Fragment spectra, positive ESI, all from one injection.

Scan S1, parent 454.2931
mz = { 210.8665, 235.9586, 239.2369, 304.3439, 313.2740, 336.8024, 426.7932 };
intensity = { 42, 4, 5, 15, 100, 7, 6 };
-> Lipid: LPE 16:0 (C21H44NO7P, [M+H]+). The spectrum gives chain length, not branching or attachment site. RT 6.0 min.
Peak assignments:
m/z 313.2740 C19H37O3+
m/z 239.2369 C16H31O+

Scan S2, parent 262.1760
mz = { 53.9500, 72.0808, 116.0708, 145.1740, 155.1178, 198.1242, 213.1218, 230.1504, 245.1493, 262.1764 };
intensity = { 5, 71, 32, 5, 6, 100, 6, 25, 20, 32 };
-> Level 4: C11H23N3O4 | [M+H]+. RT 6.0 min.
Peak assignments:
m/z 262.1764 precursor
m/z 245.1493 C11H21N2O4+ loss of NH3
m/z 230.1504 C10H20N3O3+ loss of CH4O
m/z 198.1242 C9H16N3O2+ loss of C2H8O2
m/z 155.1178 C8H15N2O+
m/z 116.0708 C5H10NO2+
m/z 72.0808 C4H10N+

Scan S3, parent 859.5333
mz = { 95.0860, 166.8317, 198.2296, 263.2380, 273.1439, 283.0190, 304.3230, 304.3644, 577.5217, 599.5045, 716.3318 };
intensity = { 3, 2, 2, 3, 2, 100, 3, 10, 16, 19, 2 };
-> C43H81NaO13P+; most likely C43H81O13P as [M+Na]+. No structure assigned. Likely class: Glycerophospholipids. RT 6.1 min.
Peak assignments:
m/z 577.5217 C37H69O4+
m/z 283.0190 C6H13NaO9P+

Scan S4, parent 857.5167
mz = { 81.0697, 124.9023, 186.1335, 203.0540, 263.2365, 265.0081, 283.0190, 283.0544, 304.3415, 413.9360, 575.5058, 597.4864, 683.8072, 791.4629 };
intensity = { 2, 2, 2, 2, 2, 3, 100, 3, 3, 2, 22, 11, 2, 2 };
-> C43H79NaO13P+; most likely C43H79O13P as [M+Na]+. No structure assigned. Likely class: Glycerophospholipids. RT 6.1 min.
Peak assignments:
m/z 575.5058 C37H67O4+
m/z 283.0190 C6H13NaO9P+

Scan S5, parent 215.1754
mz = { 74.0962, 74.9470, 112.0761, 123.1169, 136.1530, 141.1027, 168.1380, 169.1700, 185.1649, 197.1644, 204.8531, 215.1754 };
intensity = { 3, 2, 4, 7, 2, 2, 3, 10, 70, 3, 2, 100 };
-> C11H23N2O2+; most likely C11H22N2O2 as [M+H]+. No structure assigned. RT 6.2 min.
Structure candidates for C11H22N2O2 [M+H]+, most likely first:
CC1(C)CC(NC=O)CC(C)(C)N1CO (in silico): 0.14
N-(1-methoxy-2,2,6,6-tetramethylpiperidin-4-yl)formamide, CON1C(C)(C)CC(NC=O)CC1(C)C: 0.03
something else: 0.83
Peak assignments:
m/z 215.1754 precursor
m/z 185.1649 C10H21N2O+ loss of CH2O
m/z 169.1700 C10H21N2+ loss of CH2O2
m/z 168.1380 C10H18NO+ loss of CH5NO
m/z 123.1169 C9H15+ loss of C2H8N2O2
m/z 112.0761 C6H10NO+
m/z 74.0962 C4H12N+

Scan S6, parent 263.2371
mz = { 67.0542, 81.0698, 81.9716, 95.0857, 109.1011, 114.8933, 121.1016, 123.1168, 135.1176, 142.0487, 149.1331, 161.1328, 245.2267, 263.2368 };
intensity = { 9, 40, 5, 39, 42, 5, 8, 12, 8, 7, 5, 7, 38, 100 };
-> Ion formula probably C18H31O+. Another ion of the same compound would help confirm this. RT 6.6 min.
Peak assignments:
m/z 263.2368 precursor
m/z 245.2267 C18H29+ loss of H2O
m/z 161.1328 C12H17+
m/z 149.1331 C11H17+
m/z 135.1176 C10H15+
m/z 123.1168 C9H15+
m/z 121.1016 C9H13+
m/z 109.1011 C8H13+
m/z 95.0857 C7H11+
m/z 81.0698 C6H9+
m/z 67.0542 C5H7+

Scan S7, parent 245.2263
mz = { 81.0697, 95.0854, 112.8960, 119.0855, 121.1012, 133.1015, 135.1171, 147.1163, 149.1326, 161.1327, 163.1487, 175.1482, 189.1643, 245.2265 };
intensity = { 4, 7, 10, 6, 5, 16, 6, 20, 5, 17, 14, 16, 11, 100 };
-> Composition C18H29+; not identified further. May be an in-source fragment of S6. RT 6.7 min.
Peak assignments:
m/z 245.2265 precursor
m/z 189.1643 C14H21+ loss of C4H8
m/z 175.1482 C13H19+ loss of C5H10
m/z 163.1487 C12H19+ loss of C6H10
m/z 161.1327 C12H17+ loss of C6H12
m/z 149.1326 C11H17+ loss of C7H12
m/z 147.1163 C11H15+ loss of C7H14
m/z 135.1171 C10H15+
m/z 133.1015 C10H13+
m/z 121.1012 C9H13+
m/z 119.0855 C9H11+
m/z 95.0854 C7H11+
m/z 81.0697 C6H9+

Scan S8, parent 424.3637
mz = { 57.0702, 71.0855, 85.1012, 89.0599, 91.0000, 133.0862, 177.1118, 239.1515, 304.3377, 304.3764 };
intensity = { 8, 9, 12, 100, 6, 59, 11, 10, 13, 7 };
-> [M+NH4]+ of C22H46O6: Laureth-5, CCCCCCCCCCCCOCCOCCOCCOCCOCCO, or an isomer much like it. RT 6.7 min.
Structure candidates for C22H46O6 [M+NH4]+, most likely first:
Laureth-5, CCCCCCCCCCCCOCCOCCOCCOCCOCCO: 0.33
CCCCCC(C)CCCCCOCCOCCOCCOCCOCCO: 0.07
CCCCCCCCC(C)CCOCCOCCOCCOCCOCCO: 0.06
CCCCCCC(C)CCCCOCCOCCOCCOCCOCCO: 0.03
something else: 0.51
Peak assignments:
m/z 85.1012 C6H13+
m/z 71.0855 C5H11+
m/z 57.0702 C4H9+

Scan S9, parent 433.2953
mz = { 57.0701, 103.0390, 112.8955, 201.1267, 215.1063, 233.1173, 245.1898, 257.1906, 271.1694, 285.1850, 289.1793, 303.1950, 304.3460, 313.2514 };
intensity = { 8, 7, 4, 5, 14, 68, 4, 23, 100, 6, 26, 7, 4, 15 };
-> Ion formula probably C26H41O5+. RT 6.7 min.
Peak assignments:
m/z 313.2514 C22H33O+
m/z 303.1950 C19H27O3+
m/z 289.1793 C18H25O3+
m/z 285.1850 C19H25O2+
m/z 271.1694 C18H23O2+
m/z 257.1906 C18H25O+
m/z 245.1898 C17H25O+
m/z 233.1173 C14H17O3+
m/z 215.1063 C14H15O2+
m/z 201.1267 C14H17O+
m/z 103.0390 C4H7O3+
m/z 57.0701 C4H9+

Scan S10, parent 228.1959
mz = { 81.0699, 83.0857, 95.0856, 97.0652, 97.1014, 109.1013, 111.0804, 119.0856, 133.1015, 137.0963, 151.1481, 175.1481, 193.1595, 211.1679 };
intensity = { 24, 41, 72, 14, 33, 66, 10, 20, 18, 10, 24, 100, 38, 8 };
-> Composition C13H26NO2+; not identified further. RT 6.7 min.
Peak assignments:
m/z 193.1595 C13H21O+ loss of H2O + NH3
m/z 175.1481 C13H19+ loss of 2 H2O + NH3
m/z 151.1481 C11H19+ loss of C2H7NO2
m/z 133.1015 C10H13+ loss of C3H13NO2
m/z 119.0856 C9H11+
m/z 111.0804 C7H11O+
m/z 109.1013 C8H13+
m/z 97.1014 C7H13+
m/z 97.0652 C6H9O+
m/z 95.0856 C7H11+
m/z 83.0857 C6H11+
m/z 81.0699 C6H9+

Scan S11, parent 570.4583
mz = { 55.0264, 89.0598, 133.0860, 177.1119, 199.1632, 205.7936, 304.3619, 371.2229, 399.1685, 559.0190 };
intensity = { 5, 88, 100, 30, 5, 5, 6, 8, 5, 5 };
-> C29H64NO9+; most likely C29H60O9 as [M+NH4]+. No structure assigned. RT 6.8 min.
Structure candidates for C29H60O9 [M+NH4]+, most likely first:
CCCCCCCCCCCC(C)OCCOCCOCCOCCOCCOCCOCCOCCO: 0.26
CCCCCCCCCCCCCOCCOCCOCCOCCOCCOCCOCCOCCO: 0.14
CCCCCCCCCCC(CC)OCCOCCOCCOCCOCCOCCOCCOCCO (in silico): 0.04
CCCCCCC(CCCCCC)OCCOCCOCCOCCOCCOCCOCCOCCO (in silico): 0.03
something else: 0.53
Peak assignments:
m/z 177.1119 C8H17O4+
m/z 133.0860 C6H13O3+
m/z 89.0598 C4H9O2+

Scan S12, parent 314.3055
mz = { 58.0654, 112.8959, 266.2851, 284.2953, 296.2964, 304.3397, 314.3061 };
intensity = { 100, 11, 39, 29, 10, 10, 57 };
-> Composition C19H40NO2+; not identified further. RT 6.8 min.
Peak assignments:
m/z 314.3061 precursor
m/z 296.2964 C19H38NO+ loss of H2O
m/z 284.2953 C18H38NO+ loss of CH2O
m/z 266.2851 C18H36N+ loss of CH4O2
m/z 58.0654 C3H8N+

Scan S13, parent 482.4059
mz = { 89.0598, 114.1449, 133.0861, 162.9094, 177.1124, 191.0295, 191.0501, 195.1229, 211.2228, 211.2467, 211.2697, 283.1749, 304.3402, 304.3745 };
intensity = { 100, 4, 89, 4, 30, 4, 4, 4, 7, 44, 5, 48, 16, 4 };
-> C25H56NO7+; most likely C25H52O7 as [M+NH4]+. No structure assigned. RT 6.8 min.
Structure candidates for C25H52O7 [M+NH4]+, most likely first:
CCCCCCCCCCCCCOCCOCCOCCOCCOCCOCCO: 0.28
CCCCCCCCCCCC(C)OCCOCCOCCOCCOCCOCCO (in silico): 0.06
something else: 0.66
Peak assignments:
m/z 283.1749 C12H27O7+
m/z 195.1229 C8H19O5+

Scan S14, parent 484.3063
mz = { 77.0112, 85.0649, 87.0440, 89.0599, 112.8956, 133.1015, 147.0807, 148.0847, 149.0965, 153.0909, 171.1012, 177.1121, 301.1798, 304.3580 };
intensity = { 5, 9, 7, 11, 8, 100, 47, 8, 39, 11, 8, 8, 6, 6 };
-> Composition C29H42NO5+; not identified further. RT 6.8 min.
Peak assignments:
m/z 301.1798 C19H25O3+
m/z 171.1012 C9H15O3+
m/z 153.0909 C9H13O2+
m/z 149.0965 C10H13O+
m/z 147.0807 C10H11O+
m/z 133.1015 C10H13+
m/z 87.0440 C4H7O2+
m/z 85.0649 C5H9O+

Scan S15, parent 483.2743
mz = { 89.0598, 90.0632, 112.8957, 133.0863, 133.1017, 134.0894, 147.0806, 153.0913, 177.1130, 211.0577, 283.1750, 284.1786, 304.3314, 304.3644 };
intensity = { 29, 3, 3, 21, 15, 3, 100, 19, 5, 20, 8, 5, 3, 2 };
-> Composition C29H39O6+; not identified further. RT 6.8 min.
Peak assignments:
m/z 153.0913 C9H13O2+
m/z 147.0806 C10H11O+
m/z 133.1017 C10H13+

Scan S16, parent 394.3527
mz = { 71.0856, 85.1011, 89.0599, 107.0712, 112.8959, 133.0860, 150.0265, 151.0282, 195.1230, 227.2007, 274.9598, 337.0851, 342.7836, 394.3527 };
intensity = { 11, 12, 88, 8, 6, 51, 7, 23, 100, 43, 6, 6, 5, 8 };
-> C21H48NO5+; most likely C21H44O5 as [M+NH4]+. No structure assigned. Likely class: Organooxygen compounds. RT 6.8 min.
Structure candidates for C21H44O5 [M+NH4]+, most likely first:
2-[2-[2-(2-tridecoxyethoxy)ethoxy]ethoxy]ethanol, CCCCCCCCCCCCCOCCOCCOCCOCCO: 0.13
2-[2-[2-(2-tridecan-7-yloxyethoxy)ethoxy]ethoxy]ethanol, CCCCCCC(CCCCCC)OCCOCCOCCOCCO: 0.06
CCCCCCCCCCCC(C)OCCOCCOCCOCCO (in silico): 0.04
something else: 0.77
Peak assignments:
m/z 394.3527 precursor
m/z 195.1230 C8H19O5+
m/z 107.0712 C4H11O3+
m/z 85.1011 C6H13+
m/z 71.0856 C5H11+

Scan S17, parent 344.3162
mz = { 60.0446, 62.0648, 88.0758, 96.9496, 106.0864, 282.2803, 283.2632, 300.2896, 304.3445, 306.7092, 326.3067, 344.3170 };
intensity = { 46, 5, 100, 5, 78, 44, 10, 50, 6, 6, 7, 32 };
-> Composition C20H42NO3+; not identified further. RT 6.9 min.
Peak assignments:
m/z 344.3170 precursor
m/z 326.3067 C20H40NO2+ loss of H2O
m/z 300.2896 C18H38NO2+ loss of C2H4O
m/z 283.2632 C18H35O2+ loss of C2H7NO
m/z 282.2803 C18H36NO+ loss of C2H6O2
m/z 106.0864 C4H12NO2+
m/z 88.0758 C4H10NO+
m/z 60.0446 C2H6NO+

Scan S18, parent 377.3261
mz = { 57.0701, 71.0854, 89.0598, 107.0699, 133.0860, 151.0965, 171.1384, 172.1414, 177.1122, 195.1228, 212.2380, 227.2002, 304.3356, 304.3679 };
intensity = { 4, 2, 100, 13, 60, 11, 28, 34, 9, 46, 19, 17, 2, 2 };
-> C21H45O5+; most likely C21H44O5 as [M+H]+. No structure assigned. Likely class: Organooxygen compounds. RT 6.9 min.
Structure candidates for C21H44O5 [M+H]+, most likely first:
2-[2-[2-(2-tridecoxyethoxy)ethoxy]ethoxy]ethanol, CCCCCCCCCCCCCOCCOCCOCCOCCO: 0.46
something else: 0.54
Peak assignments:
m/z 195.1228 C8H19O5+
m/z 171.1384 C10H19O2+
m/z 151.0965 C6H15O4+
m/z 107.0699 C4H11O3+

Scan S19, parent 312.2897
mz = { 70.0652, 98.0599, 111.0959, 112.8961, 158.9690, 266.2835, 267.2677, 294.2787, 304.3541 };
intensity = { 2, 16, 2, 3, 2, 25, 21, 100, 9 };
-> Composition C19H38NO2+; not identified further. RT 7.0 min.
Peak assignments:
m/z 294.2787 C19H36NO+ loss of H2O
m/z 267.2677 C18H35O+ loss of CH3NO
m/z 266.2835 C18H36N+ loss of CH2O2
m/z 98.0599 C5H8NO+

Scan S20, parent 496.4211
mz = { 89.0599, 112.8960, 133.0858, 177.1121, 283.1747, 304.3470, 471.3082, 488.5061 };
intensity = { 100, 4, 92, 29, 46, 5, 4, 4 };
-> C26H58NO7+; most likely C26H54O7 as [M+NH4]+. No structure assigned. RT 7.0 min.
Structure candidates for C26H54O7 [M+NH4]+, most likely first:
3,6,9,12,15,18-Hexaoxadotriacontan-1-ol, CCCCCCCCCCCCCCOCCOCCOCCOCCOCCOCCO: 0.30
CCCCCCCCCCCCC(C)OCCOCCOCCOCCOCCOCCO (in silico): 0.07
something else: 0.63
Peak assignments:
m/z 283.1747 C12H27O7+

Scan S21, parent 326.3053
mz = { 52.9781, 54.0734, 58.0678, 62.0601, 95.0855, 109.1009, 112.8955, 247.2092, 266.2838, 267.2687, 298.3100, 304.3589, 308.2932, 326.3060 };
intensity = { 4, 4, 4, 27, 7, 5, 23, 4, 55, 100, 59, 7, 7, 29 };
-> C20H40NO2+; most likely C20H39NO2 as [M+H]+. No structure assigned. RT 7.0 min.
Peak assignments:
m/z 326.3060 precursor
m/z 298.3100 C19H40NO+ loss of CO
m/z 267.2687 C18H35O+ loss of C2H5NO
m/z 266.2838 C18H36N+ loss of C2H4O2
m/z 109.1009 C8H13+
m/z 95.0855 C7H11+
m/z 62.0601 C2H8NO+

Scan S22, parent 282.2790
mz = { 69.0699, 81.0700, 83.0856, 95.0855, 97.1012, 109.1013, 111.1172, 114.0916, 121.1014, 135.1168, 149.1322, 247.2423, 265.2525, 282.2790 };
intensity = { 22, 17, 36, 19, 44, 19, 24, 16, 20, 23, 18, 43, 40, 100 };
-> Composition C18H36NO+; not identified further. RT 7.1 min.
Peak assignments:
m/z 282.2790 precursor
m/z 265.2525 C18H33O+ loss of NH3
m/z 247.2423 C18H31+ loss of H2O + NH3
m/z 149.1322 C11H17+
m/z 135.1168 C10H15+
m/z 121.1014 C9H13+
m/z 114.0916 C6H12NO+
m/z 111.1172 C8H15+
m/z 109.1013 C8H13+
m/z 97.1012 C7H13+
m/z 95.0855 C7H11+
m/z 83.0856 C6H11+
m/z 81.0700 C6H9+
m/z 69.0699 C5H9+

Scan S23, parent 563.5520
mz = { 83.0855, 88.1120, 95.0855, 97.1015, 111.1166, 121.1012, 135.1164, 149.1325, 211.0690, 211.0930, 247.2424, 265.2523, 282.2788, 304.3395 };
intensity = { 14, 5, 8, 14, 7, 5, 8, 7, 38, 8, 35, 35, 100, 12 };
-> Composition C36H71N2O2+; not identified further. Likely class: Fatty Acyls. RT 7.1 min.
Peak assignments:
m/z 282.2788 C18H36NO+
m/z 265.2523 C18H33O+
m/z 247.2424 C18H31+
m/z 149.1325 C11H17+
m/z 135.1164 C10H15+
m/z 121.1012 C9H13+
m/z 111.1166 C8H15+
m/z 97.1015 C7H13+
m/z 95.0855 C7H11+
m/z 88.1120 C5H14N+
m/z 83.0855 C6H11+

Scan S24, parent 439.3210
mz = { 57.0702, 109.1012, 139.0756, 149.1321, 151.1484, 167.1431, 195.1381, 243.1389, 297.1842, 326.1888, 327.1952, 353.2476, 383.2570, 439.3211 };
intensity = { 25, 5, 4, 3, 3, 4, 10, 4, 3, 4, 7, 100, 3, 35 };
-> Composition C29H43O3+; not identified further. RT 7.1 min.
Peak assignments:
m/z 439.3211 precursor
m/z 353.2476 C24H33O2+ loss of C5H10O
m/z 327.1952 C21H27O3+
m/z 195.1381 C12H19O2+
m/z 167.1431 C11H19O+
m/z 109.1012 C8H13+
m/z 57.0702 C4H9+

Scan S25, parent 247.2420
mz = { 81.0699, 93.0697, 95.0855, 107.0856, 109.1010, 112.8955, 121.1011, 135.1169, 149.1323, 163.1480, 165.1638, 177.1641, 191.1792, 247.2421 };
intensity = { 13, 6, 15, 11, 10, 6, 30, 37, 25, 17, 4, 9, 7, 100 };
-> Composition C18H31+; not identified further. May be an in-source fragment. RT 7.1 min.
Peak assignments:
m/z 247.2421 precursor
m/z 191.1792 C14H23+ loss of C4H8
m/z 177.1641 C13H21+ loss of C5H10
m/z 165.1638 C12H21+ loss of C6H10
m/z 163.1480 C12H19+ loss of C6H12
m/z 149.1323 C11H17+ loss of C7H14
m/z 135.1169 C10H15+
m/z 121.1011 C9H13+
m/z 109.1010 C8H13+
m/z 107.0856 C8H11+
m/z 95.0855 C7H11+
m/z 93.0697 C7H9+
m/z 81.0699 C6H9+

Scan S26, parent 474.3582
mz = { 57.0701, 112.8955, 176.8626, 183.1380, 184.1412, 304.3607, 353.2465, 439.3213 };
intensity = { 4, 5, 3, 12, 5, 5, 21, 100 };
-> C29H48NO4+; most likely C29H44O4 as [M+NH4]+. No structure assigned. RT 7.1 min.
Peak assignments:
m/z 439.3213 C29H43O3+ loss of H2O + NH3
m/z 183.1380 C11H19O2+

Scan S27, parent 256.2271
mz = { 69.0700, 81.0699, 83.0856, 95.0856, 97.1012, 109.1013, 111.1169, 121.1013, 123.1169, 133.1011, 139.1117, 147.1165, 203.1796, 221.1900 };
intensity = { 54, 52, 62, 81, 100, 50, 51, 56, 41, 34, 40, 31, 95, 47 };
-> Composition C15H30NO2+; not identified further. RT 7.1 min.
Peak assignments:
m/z 221.1900 C15H25O+ loss of H2O + NH3
m/z 203.1796 C15H23+ loss of 2 H2O + NH3
m/z 139.1117 C9H15O+
m/z 133.1011 C10H13+
m/z 123.1169 C9H15+
m/z 121.1013 C9H13+
m/z 111.1169 C8H15+
m/z 109.1013 C8H13+
m/z 97.1012 C7H13+
m/z 95.0856 C7H11+
m/z 83.0856 C6H11+
m/z 81.0699 C6H9+
m/z 69.0700 C5H9+

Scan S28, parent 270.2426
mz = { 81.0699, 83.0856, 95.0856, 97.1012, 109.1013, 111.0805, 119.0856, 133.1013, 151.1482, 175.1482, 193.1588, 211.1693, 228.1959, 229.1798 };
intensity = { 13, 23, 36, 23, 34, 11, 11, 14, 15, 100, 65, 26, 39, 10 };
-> Composition C16H32NO2+; not identified further. RT 7.1 min.
Peak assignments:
m/z 228.1959 C13H26NO2+ loss of C3H6
m/z 211.1693 C13H23O2+ loss of C3H9N
m/z 193.1588 C13H21O+ loss of C3H11NO
m/z 175.1482 C13H19+ loss of C3H13NO2
m/z 151.1482 C11H19+
m/z 133.1013 C10H13+
m/z 119.0856 C9H11+
m/z 111.0805 C7H11O+
m/z 109.1013 C8H13+
m/z 97.1012 C7H13+
m/z 95.0856 C7H11+
m/z 83.0856 C6H11+
m/z 81.0699 C6H9+

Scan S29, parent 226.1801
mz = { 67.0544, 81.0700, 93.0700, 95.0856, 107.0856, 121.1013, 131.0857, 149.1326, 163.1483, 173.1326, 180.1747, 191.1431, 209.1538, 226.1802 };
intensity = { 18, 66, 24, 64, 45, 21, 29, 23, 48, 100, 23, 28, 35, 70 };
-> Level 3: related to the [M+H-H2O]+ ion of Brassylic acid, O=C(O)CCCCCCCCCCCC(=O)O, with +HN -O (-0.9840 Da). Ion formula C13H24NO2+. Reads as O replaced by NH (such as acid to amide). The link is tentative. RT 7.1 min.
Peak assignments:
m/z 226.1802 precursor
m/z 209.1538 C13H21O2+ loss of NH3
m/z 191.1431 C13H19O+ loss of H2O + NH3
m/z 180.1747 C12H22N+ loss of CH2O2
m/z 173.1326 C13H17+ loss of 2 H2O + NH3
m/z 163.1483 C12H19+ loss of CH5NO2
m/z 149.1326 C11H17+ loss of C2H7NO2
m/z 131.0857 C10H11+ loss of C3H13NO2
m/z 121.1013 C9H13+
m/z 107.0856 C8H11+
m/z 95.0856 C7H11+
m/z 93.0700 C7H9+
m/z 81.0700 C6H9+

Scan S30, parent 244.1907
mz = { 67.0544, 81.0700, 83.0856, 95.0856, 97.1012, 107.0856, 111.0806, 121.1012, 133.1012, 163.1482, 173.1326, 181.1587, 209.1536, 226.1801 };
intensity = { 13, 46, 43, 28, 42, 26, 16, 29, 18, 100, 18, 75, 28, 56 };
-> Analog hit: Brassylic acid | O=C(O)CCCCCCCCCCCC(=O)O | [M+H]+ | delta -0.9840 | +HN -O. Formula C13H25NO3, [M+H]+. Suggests O replaced by NH (such as acid to amide). The scaffold is a hypothesis. RT 7.1 min.
Peak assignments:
m/z 226.1801 C13H24NO2+ loss of H2O
m/z 209.1536 C13H21O2+ loss of H2O + NH3
m/z 181.1587 C12H21O+ loss of CH5NO2
m/z 173.1326 C13H17+ loss of H9NO3
m/z 163.1482 C12H19+ loss of CH7NO3
m/z 121.1012 C9H13+
m/z 111.0806 C7H11O+
m/z 107.0856 C8H11+
m/z 97.1012 C7H13+
m/z 95.0856 C7H11+
m/z 83.0856 C6H11+
m/z 81.0700 C6H9+
m/z 67.0544 C5H7+

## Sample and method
Source: Komagataella phaffii
Instrument: Q Exactive HF
Sample: method: 2D HILIC-RP LC-MS/MS, positive mode, Q Exactive HF, data-dependent; material: yeast cells lipid extract
Data set: Komagataella phaffii lipids 2D RP HILIC
